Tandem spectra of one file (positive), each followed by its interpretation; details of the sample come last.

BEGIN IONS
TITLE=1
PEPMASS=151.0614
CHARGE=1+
55.029 60 C2H3N2+ loss of C4H4N2O
81.045 32 C4H5N2+ loss of C2H2N2O
82.040 65 C3H4N3+ loss of C3H3NO
94.040 36 C4H4N3+ loss of C2H3NO
106.040 27 C5H4N3+ loss of CH3NO
108.056 31 C5H6N3+ loss of HNCO
110.035 104 C4H4N3O+ loss of C2H3N
124.051 30 C5H6N3O+ loss of HCN
133.051 73 C6H5N4+ loss of H2O
151.062 999 C6H7N4O+ (precursor)
END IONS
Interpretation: The ion is C6H7N4O+. Class: Imidazopyrimidines. Estimated probability 1.00. RT 24.8 min. CE 53.

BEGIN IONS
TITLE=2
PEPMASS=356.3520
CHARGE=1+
56.050 82 C3H6N+
57.058 77
57.070 91 C4H9+
72.081 716 C4H10N+
90.092 155 C4H12NO+
133.078 91
140.128 77
281.164 80
311.294 143 C20H39O2+ loss of C2H7N
356.353 999 C22H46NO2+ (precursor)
END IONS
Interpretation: C22H46NO2+; most likely C22H45NO2 as [M+H]+. No structure assigned. Estimated probability 0.96. RT 24.7 min. CE 53.
Possible structures for C22H45NO2 [M+H]+ (probability): 2-(dimethylamino)ethyl octadecanoate, CCCCCCCCCCCCCCCCCC(=O)OCCN(C)C: 28% | 1-(dimethylamino)ethyl octadecanoate, CCCCCCCCCCCCCCCCCC(=O)OC(C)N(C)C: 4% | not listed: 68%

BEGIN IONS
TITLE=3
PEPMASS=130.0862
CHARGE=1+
53.915 38
57.070 208 C4H9+ loss of C2H3NO2
70.065 122 C4H8N+ loss of C2H4O2
71.013 740 C3H3O2+ loss of C3H9N
74.096 183 C4H12N+ loss of C2O2
84.081 499 C5H10N+ loss of CH2O2
85.040 86
88.039 999 C3H6NO2+ loss of C3H6
89.079 90
130.086 147 C6H12NO2+ (precursor)
END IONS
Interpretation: C6H12NO2+; most likely C6H11NO2 as [M+H]+. No structure assigned. Class: Carboxylic acids and derivatives. Estimated probability 0.97. RT 24.9 min. CE 53.
Possible structures for C6H11NO2 [M+H]+ (probability): Pipecolic acid, O=C(O)C1CCCCN1: 33% | 2-iminohexanoic acid, CCCCC(=N)C(=O)O: 4% | not listed: 63%

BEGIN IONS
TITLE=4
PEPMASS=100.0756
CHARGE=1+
56.050 32
57.045 29
58.065 80 C3H8N+ loss of C2H2O
61.029 209
61.040 666
70.065 49 C4H8N+ loss of CH2O
72.044 373 C3H6NO+ loss of C2H4
86.060 50 C4H8NO+ loss of CH2
87.068 999
END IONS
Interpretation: The ion is C5H10NO+. Estimated probability 0.90. RT 25.5 min. CE 53.

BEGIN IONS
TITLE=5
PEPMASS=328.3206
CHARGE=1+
57.070 115 C4H9+
70.065 144 C4H8N+
72.081 999 C4H10N+
90.091 162 C4H12NO+
92.002 46
136.016 47
195.174 54
227.758 59
283.264 171 C18H35O2+ loss of C2H7N
328.321 973 C20H42NO2+ (precursor)
END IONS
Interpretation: C20H42NO2+; most likely C20H41NO2 as [M+H]+. No structure assigned. Class: Fatty Acyls. Estimated probability 0.97. RT 25.3 min. CE 53.
Possible structures for C20H41NO2 [M+H]+ (probability): 2-(dimethylamino)ethyl hexadecanoate, CCCCCCCCCCCCCCCC(=O)OCCN(C)C: 16% | 1-(dimethylamino)ethyl hexadecanoate, CCCCCCCCCCCCCCCC(=O)OC(C)N(C)C: 9% | not listed: 75%

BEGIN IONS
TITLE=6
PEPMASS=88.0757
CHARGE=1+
60.081 25 C3H10N+ loss of CO
70.065 343 C4H8N+ loss of H2O
71.013 236
71.086 43
88.076 999 C4H10NO+ (precursor)
END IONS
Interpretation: C4H10NO+; most likely C4H9NO as [M+H]+. No structure assigned. Estimated probability 0.97. RT 24.6 min. CE 53.
Possible structures for C4H9NO [M+H]+ (probability): 2-(1-Aziridinyl)ethanol, OCCN1CC1: 10% | Morpholine, C1COCCN1: 5% | pyrrolidin-3-ol, OC1CCNC1: 4% | not listed: 81%

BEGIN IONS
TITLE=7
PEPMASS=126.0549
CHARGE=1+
53.039 158 C4H5+ loss of C2H3NO2
67.014 101
108.044 145 C6H6NO+ loss of H2O
126.055 999 C6H8NO2+ (precursor)
END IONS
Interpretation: The ion is C6H8NO2+. Estimated probability 0.99. RT 24.9 min. CE 53.
Possible structures for C6H7NO2 [M+H]+ (probability): 5-hydroxy-2-methyl-1H-pyridin-4-one, Cc1cc(=O)c(O)c[nH]1: 6% | 2-hydroxy-2,5-dihydropyridine-3-carbaldehyde, O=CC1=CCC=NC1O: 4% | 4-hydroxy-6-methyl-1H-pyridin-2-one, Cc1cc(O)cc(=O)[nH]1: 3% | not listed: 87%

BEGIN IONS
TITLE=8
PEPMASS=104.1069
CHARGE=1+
58.065 999 C3H8N+ loss of C2H6O
60.081 106 C3H10N+ loss of C2H4O
69.034 25
86.060 21
87.044 106
92.002 20
104.107 387 C5H14NO+ (precursor)
END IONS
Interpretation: The ion is C5H14NO+. Estimated probability 1.00. RT 25.4 min. CE 53.

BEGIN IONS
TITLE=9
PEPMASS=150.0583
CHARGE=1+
56.050 773 C3H6N+ loss of C2H6O2S
61.011 999 C2H5S+ loss of C3H7NO2
87.027 158 C4H7S+ loss of CH5NO2
93.058 199
102.055 196 C4H8NO2+ loss of CH4S
104.053 605 C4H10NS+ loss of CH2O2
133.032 303 C5H9O2S+ loss of NH3
140.101 151
END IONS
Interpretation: C5H11NO2S, seen as [M+H]+. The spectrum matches Methionine, S(C)CCC(N)C(=O)O (MSI level 2). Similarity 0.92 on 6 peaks. RT 24.8 min. CE 53.

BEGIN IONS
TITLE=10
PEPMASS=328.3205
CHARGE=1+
56.891 47
57.070 104 C4H9+
70.065 115 C4H8N+
72.081 990 C4H10N+
75.048 44
82.890 52
90.092 154 C4H12NO+
283.264 204 C18H35O2+ loss of C2H7N
328.321 999 C20H42NO2+ (precursor)
END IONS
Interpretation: C20H42NO2+; most likely C20H41NO2 as [M+H]+. No structure assigned. Estimated probability 0.98. RT 24.6 min. CE 53.
Possible structures for C20H41NO2 [M+H]+ (probability): 2-(dimethylamino)ethyl hexadecanoate, CCCCCCCCCCCCCCCC(=O)OCCN(C)C: 16% | 1-(dimethylamino)ethyl hexadecanoate, CCCCCCCCCCCCCCCC(=O)OC(C)N(C)C: 9% | not listed: 75%

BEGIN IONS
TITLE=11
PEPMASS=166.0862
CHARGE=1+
53.039 29 C4H5+
79.054 60 C6H7+ loss of C3H5NO2
91.054 62 C7H7+ benzyl/tropylium
93.070 38 C7H9+ loss of C2H3NO2
95.049 106 C6H7O+ loss of C3H5NO
103.054 313 C8H7+ loss of CH5NO2
105.884 25
120.081 999 C8H10N+ phenylalanine immonium
129.145 26
166.086 45 C9H12NO2+ (precursor)
END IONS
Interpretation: Level 2: Phenylalanine | C9H11NO2 | [M+H]+ | NC(Cc1ccccc1)C(=O)O Stereochemistry is not determined. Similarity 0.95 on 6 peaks. RT 25.5 min. CE 53.

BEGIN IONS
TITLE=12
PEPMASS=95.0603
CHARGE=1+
54.034 999 C3H4N+ loss of C2H3N
55.042 27
95.061 27 C5H7N2+ (precursor)
END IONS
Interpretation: The ion is C5H7N2+. Estimated probability 1.00. RT 24.9 min. CE 53.

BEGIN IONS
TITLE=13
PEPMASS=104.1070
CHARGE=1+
58.066 999 C3H8N+ loss of C2H6O
60.081 125 C3H10N+ loss of C2H4O
69.034 53
86.060 80
87.044 144
104.107 447 C5H14NO+ (precursor)
END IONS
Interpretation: The ion is C5H14NO+. Estimated probability 1.00. RT 25.0 min. CE 53.

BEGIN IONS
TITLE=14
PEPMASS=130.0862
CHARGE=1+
56.050 46 C3H6N+ loss of C3H6O2
57.070 221 C4H9+ loss of C2H3NO2
71.013 765 C3H3O2+ loss of C3H9N
74.096 150 C4H12N+ loss of C2O2
84.081 404 C5H10N+ loss of CH2O2
85.040 114
88.039 999 C3H6NO2+ loss of C3H6
88.115 47
124.072 44
130.086 181 C6H12NO2+ (precursor)
END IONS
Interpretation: C6H12NO2+; most likely C6H11NO2 as [M+H]+. No structure assigned. Estimated probability 0.94. RT 25.2 min. CE 53.
Possible structures for C6H11NO2 [M+H]+ (probability): CC(C)NC(=O)C=CO (in silico): 9% | 3-propoxyprop-2-enamide, CCCOC=CC(N)=O: 3% | 3-hydroxy-N-propylprop-2-enamide, CCCNC(=O)C=CO: 3% | not listed: 85%

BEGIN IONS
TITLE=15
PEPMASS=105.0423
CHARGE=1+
59.069 185
64.016 999 C2H3NNa+ loss of C2H3N
92.003 98
END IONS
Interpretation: The ion is C4H6N2Na+. Another ion of the same compound would help confirm this. Estimated probability 0.98. RT 24.9 min. CE 53.

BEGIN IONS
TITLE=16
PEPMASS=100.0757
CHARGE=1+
56.050 38
58.065 120 C3H8N+ loss of C2H2O
60.045 47 C2H6NO+ loss of C3H4
61.029 212
61.040 921
70.065 71 C4H8N+ loss of CH2O
72.045 367 C3H6NO+ loss of C2H4
85.910 30
87.068 999
92.001 44
END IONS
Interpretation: The ion is C5H10NO+. Estimated probability 0.90. RT 25.1 min. CE 53.

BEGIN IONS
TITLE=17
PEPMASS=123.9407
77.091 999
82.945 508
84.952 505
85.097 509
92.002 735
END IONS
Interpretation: Not annotated. RT 24.8 min. CE 53.

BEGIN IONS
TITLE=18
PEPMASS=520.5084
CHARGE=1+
55.055 188 C4H7+
67.054 225 C5H7+
79.054 187 C6H7+
81.070 84 C6H9+
82.065 148 C5H8N+
95.086 97 C7H11+
264.269 242 C18H34N+
349.369 84
448.294 79
520.510 999 C34H66NO2+ (precursor)
END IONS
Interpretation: Fragments are those of a ceramide. Mass fits Cer 18:1;O2/16:0, C34H67NO3, as [M+H-H2O]+. RT 25.5 min. CE 53.

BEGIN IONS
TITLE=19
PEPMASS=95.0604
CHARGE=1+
54.034 999 C3H4N+ loss of C2H3N
55.042 23
95.061 31 C5H7N2+ (precursor)
END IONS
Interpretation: The ion is C5H7N2+. Estimated probability 1.00. RT 24.5 min. CE 53.

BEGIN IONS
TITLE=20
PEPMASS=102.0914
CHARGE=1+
56.050 47 C3H6N+ loss of C2H6O
58.065 109 C3H8N+ loss of C2H4O
61.029 397
61.040 791
69.902 43
72.045 407 C3H6NO+ loss of C2H6
86.060 51 C4H8NO+ loss of CH4
87.068 999
92.004 54
102.091 897 C5H12NO+ (precursor)
END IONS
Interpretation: The ion is C5H12NO+. Estimated probability 0.96. RT 24.8 min. CE 53.

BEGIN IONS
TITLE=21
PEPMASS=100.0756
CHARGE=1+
56.050 41 C3H6N+ loss of C2H4O
58.065 137 C3H8N+ loss of C2H2O
60.045 43 C2H6NO+ loss of C3H4
61.029 346
61.040 696
70.065 44 C4H8N+ loss of CH2O
72.044 364 C3H6NO+ loss of C2H4
87.068 999
92.003 54
END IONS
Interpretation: The ion is C5H10NO+. Estimated probability 0.90. RT 24.9 min. CE 53.

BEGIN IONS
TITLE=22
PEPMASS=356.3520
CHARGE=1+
57.070 118 C4H9+
57.927 72
70.065 143 C4H8N+
72.081 796 C4H10N+
90.092 182 C4H12NO+
92.001 84
207.827 77
311.294 164 C20H39O2+ loss of C2H7N
356.352 999 C22H46NO2+ (precursor)
END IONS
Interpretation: C22H46NO2+; most likely C22H45NO2 as [M+H]+. No structure assigned. Class: Fatty Acyls. Estimated probability 0.99. RT 25.1 min. CE 53.
Possible structures for C22H45NO2 [M+H]+ (probability): 2-(dimethylamino)ethyl octadecanoate, CCCCCCCCCCCCCCCCCC(=O)OCCN(C)C: 28% | 1-(dimethylamino)ethyl octadecanoate, CCCCCCCCCCCCCCCCCC(=O)OC(C)N(C)C: 4% | not listed: 68%

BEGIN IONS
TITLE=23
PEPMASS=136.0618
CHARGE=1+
58.038 41
80.050 35
91.054 41
92.024 74 C4H2N3+ loss of CH4N2
119.035 216 C5H3N4+ loss of NH3
136.062 999 C5H6N5+ (precursor)
END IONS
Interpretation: The ion is C5H6N5+. Estimated probability 1.00. RT 25.4 min. CE 53.

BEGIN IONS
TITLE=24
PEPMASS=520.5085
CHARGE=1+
55.055 195 C4H7+
67.055 159 C5H7+
79.054 131 C6H7+
81.070 118 C6H9+
82.065 160 C5H8N+
91.054 137 C7H7+
93.070 165 C7H9+
264.270 174 C18H34N+
280.266 95
520.510 999 C34H66NO2+ (precursor)
END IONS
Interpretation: ceramide; Cer 18:1;O2/16:0; C34H67NO3; [M+H-H2O]+. RT 25.1 min. CE 53.

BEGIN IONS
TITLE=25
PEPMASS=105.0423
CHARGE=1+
58.943 78
59.069 181
64.016 999 C2H3NNa+ loss of C2H3N
98.042 93
END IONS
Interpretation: The ion is C4H6N2Na+. Another ion of the same compound would help confirm this. Estimated probability 0.98. RT 25.2 min. CE 53.

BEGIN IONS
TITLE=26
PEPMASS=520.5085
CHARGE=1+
55.055 172 C4H7+
67.054 206 C5H7+
69.070 91 C5H9+
79.055 223 C6H7+
82.065 221 C5H8N+
91.054 107 C7H7+
93.070 134 C7H9+
95.049 109 C6H7O+
264.269 186 C18H34N+
520.510 999 C34H66NO2+ (precursor)
END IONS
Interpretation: Fragments are those of a ceramide. Mass fits Cer 18:1;O2/16:0, C34H67NO3, as [M+H-H2O]+. Double-bond positions are not determined. RT 24.6 min. CE 53.

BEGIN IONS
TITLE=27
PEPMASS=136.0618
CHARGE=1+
91.055 38
119.035 178 C5H3N4+ loss of NH3
136.062 999 C5H6N5+ (precursor)
END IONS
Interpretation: The ion is C5H6N5+. Estimated probability 1.00. RT 24.6 min. CE 53.

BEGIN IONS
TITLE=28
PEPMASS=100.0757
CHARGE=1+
58.065 166 C3H8N+ loss of C2H2O
61.029 308
61.040 841
70.065 52 C4H8N+ loss of CH2O
72.045 336 C3H6NO+ loss of C2H4
87.068 999
92.002 51
END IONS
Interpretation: The ion is C5H10NO+. Estimated probability 0.90. RT 24.4 min. CE 53.

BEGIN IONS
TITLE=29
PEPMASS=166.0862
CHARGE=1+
79.054 48 C6H7+ loss of C3H5NO2
91.054 47 C7H7+ benzyl/tropylium
93.070 36 C7H9+ loss of C2H3NO2
95.049 79 C6H7O+ loss of C3H5NO
103.054 336 C8H7+ loss of CH5NO2
105.045 35
120.081 999 C8H10N+ phenylalanine immonium
148.076 34
166.086 41 C9H12NO2+ (precursor)
END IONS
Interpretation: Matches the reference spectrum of Phenylalanine. Formula C9H11NO2, ion [M+H]+, structure NC(Cc1ccccc1)C(=O)O. Regioisomers cannot be ruled out by MS2. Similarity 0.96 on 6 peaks. RT 25.1 min. CE 53.

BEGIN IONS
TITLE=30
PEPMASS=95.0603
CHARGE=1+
54.034 999 C3H4N+ loss of C2H3N
55.042 21
95.060 27 C5H7N2+ (precursor)
END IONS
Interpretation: The ion is C5H7N2+. Estimated probability 1.00. RT 25.3 min. CE 53.

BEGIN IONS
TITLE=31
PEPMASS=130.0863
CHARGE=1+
56.050 67 C3H6N+ loss of C3H6O2
57.070 170 C4H9+ loss of C2H3NO2
70.065 73 C4H8N+ loss of C2H4O2
71.013 622 C3H3O2+ loss of C3H9N
74.097 167 C4H12N+ loss of C2O2
84.081 729 C5H10N+ loss of CH2O2
85.040 121
88.039 999 C3H6NO2+ loss of C3H6
89.079 64
130.086 178 C6H12NO2+ (precursor)
END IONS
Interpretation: C6H12NO2+; most likely C6H11NO2 as [M+H]+. No structure assigned. Class: Carboxylic acids and derivatives. Estimated probability 0.98. RT 24.5 min. CE 53.
Possible structures for C6H11NO2 [M+H]+ (probability): Pipecolic acid, O=C(O)C1CCCCN1: 33% | 2-iminohexanoic acid, CCCCC(=N)C(=O)O: 4% | not listed: 63%

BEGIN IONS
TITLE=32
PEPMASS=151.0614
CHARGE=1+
55.029 51 C2H3N2+ loss of C4H4N2O
81.045 24 C4H5N2+ loss of C2H2N2O
82.040 48 C3H4N3+ loss of C3H3NO
94.040 34 C4H4N3+ loss of C2H3NO
106.040 23 C5H4N3+ loss of CH3NO
108.056 26 C5H6N3+ loss of HNCO
110.035 129 C4H4N3O+ loss of C2H3N
124.050 25 C5H6N3O+ loss of HCN
133.051 63 C6H5N4+ loss of H2O
151.062 999 C6H7N4O+ (precursor)
END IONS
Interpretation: Level 3: related to the [M+H]+ ion of Hypoxanthine, O=c1[nH]cnc2[nH]cnc12, with +CH2 (+14.0157 Da). Ion C6H7N4O+, neutral C6H6N4O. The formula is firmer than the structure. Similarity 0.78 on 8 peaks. RT 25.2 min. CE 53.

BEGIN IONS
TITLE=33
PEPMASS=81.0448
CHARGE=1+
53.998 337
54.034 999 C3H4N+ loss of HCN
67.029 23
81.045 605 C4H5N2+ (precursor)
END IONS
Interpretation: C4H5N2+; most likely C4H4N2 as [M+H]+. No structure assigned. Estimated probability 0.90. RT 24.5 min. CE 53.
Possible structures for C4H4N2 [M+H]+ (probability): Pyrimidine, c1cncnc1: 30% | Pyrazine, c1cnccn1: 17% | Succinonitrile, N#CCCC#N: 9% | Pyridazine, c1ccnnc1: 8% | cyclobut-3-ene-1,2-diimine, N=c1ccc1=N: 6% | not listed: 30%

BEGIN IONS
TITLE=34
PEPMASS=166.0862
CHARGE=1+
77.039 32
79.054 45 C6H7+ loss of C3H5NO2
91.054 51 C7H7+ benzyl/tropylium
93.070 31 C7H9+ loss of C2H3NO2
95.049 138 C6H7O+ loss of C3H5NO
103.054 420 C8H7+ loss of CH5NO2
120.081 999 C8H10N+ phenylalanine immonium
131.049 33
166.085 36 C9H12NO2+ (precursor)
END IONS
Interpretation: Neutral formula C9H11NO2 ([M+H]+); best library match Phenylalanine, SMILES NC(Cc1ccccc1)C(=O)O. Isomers are not excluded. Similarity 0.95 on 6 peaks. RT 24.7 min. CE 53.

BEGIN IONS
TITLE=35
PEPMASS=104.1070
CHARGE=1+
58.065 999 C3H8N+ loss of C2H6O
60.081 140 C3H10N+ loss of C2H4O
69.034 55
86.060 48
86.096 28
87.044 138
104.107 489 C5H14NO+ (precursor)
END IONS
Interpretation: The ion is C5H14NO+. Estimated probability 1.00. RT 24.5 min. CE 53.

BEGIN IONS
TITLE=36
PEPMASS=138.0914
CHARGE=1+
52.968 175
91.054 257 C7H7+ loss of CH5NO
92.000 446
92.005 262
95.050 265 C6H7O+ loss of C2H5N
100.931 223
103.054 238 C8H7+ loss of H2O + NH3
121.065 999 C8H9O+ loss of NH3
138.091 347 C8H12NO+ (precursor)
END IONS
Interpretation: The ion is C8H12NO+. Estimated probability 1.00. RT 24.7 min. CE 53.

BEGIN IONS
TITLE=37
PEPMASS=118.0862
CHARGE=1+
52.019 444 C3H2N+ loss of C2H10O2
56.050 619 C3H6N+ loss of C2H6O2
58.065 175 C3H8N+ loss of C2H4O2
59.070 117
74.060 999 C3H8NO+ loss of C2H4O
79.029 183
92.003 385
92.903 117
102.055 297 C4H8NO2+ loss of CH4
103.054 181
END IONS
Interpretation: The ion is C5H12NO2+. Estimated probability 0.99. RT 24.6 min. CE 53.

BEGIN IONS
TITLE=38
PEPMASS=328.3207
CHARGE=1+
57.070 97 C4H9+
70.065 84 C4H8N+
71.086 88 C5H11+
72.081 931 C4H10N+
90.091 174 C4H12NO+
195.158 56
196.113 56
283.263 254 C18H35O2+ loss of C2H7N
290.745 52
328.321 999 C20H42NO2+ (precursor)
END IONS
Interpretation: C20H42NO2+; most likely C20H41NO2 as [M+H]+. No structure assigned. Class: Fatty Acyls. Estimated probability 0.96. RT 25.0 min. CE 53.
Possible structures for C20H41NO2 [M+H]+ (probability): 2-(dimethylamino)ethyl hexadecanoate, CCCCCCCCCCCCCCCC(=O)OCCN(C)C: 16% | 1-(dimethylamino)ethyl hexadecanoate, CCCCCCCCCCCCCCCC(=O)OC(C)N(C)C: 9% | not listed: 75%

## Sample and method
Organism or sample type: Mus musculus
Mass spectrometer: Thermo Q Exactive Orbitrap
Preparation in this study: Duodenal content extracted with acetone/acetonitrile/methanol with amino acid internal standards; HILIC (ZIC-HILIC) LC-MS/MS on Q Exactive Orbitrap, polarity switching, data-dependent MS2; QC-based normalization.
Study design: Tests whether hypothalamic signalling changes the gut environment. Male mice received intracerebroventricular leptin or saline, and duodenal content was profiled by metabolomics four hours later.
Run details: material: duodenum intestinal content; time: 4 h after injection; dose: 3 µg per mouse; treatment: intracerebroventricular leptin
Title: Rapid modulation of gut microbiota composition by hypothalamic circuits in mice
